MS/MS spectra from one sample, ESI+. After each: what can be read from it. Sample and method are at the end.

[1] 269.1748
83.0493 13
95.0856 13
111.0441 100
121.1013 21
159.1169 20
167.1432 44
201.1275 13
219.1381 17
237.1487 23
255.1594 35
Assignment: Composition C15H25O4+; not identified further. Estimated probability 1.00. It comes off at 8.3 min.

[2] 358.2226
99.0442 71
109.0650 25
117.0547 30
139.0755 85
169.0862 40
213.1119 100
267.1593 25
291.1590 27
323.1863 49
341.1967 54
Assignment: C18H32NO6+; most likely C18H28O6 as [M+NH4]+. No structure assigned. Estimated probability 0.99. It comes off at 8.3 min.

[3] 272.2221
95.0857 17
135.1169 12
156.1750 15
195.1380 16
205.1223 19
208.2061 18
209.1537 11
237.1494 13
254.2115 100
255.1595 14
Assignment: C15H30NO3+; most likely C15H29NO3 as [M+H]+. No structure assigned. Estimated probability 0.93. It comes off at 8.3 min.
Ranked candidates for C15H29NO3 [M+H]+: 15-amino-15-oxopentadecanoic acid, NC(=O)CCCCCCCCCCCCCC(=O)O (in silico) (16%); not listed (84%)

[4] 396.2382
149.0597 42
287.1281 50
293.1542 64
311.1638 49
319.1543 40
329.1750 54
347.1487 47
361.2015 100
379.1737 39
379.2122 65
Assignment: C21H34NO6+; most likely C21H30O6 as [M+NH4]+. No structure assigned. Estimated probability 0.97. It comes off at 8.3 min.

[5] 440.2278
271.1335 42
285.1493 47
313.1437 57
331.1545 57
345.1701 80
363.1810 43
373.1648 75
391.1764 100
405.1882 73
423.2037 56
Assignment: C22H34NO8+; most likely C22H30O8 as [M+NH4]+. No structure assigned. Estimated probability 0.91. It comes off at 8.3 min.

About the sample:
Mass spectrometer: Q Exactive
Preparation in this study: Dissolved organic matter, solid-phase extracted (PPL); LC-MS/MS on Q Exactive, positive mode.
Material: dissolved organic matter
Method: Q Exactive, positive mode, MS2
Title: DOM Interlab-LCMS Lab1
MassIVE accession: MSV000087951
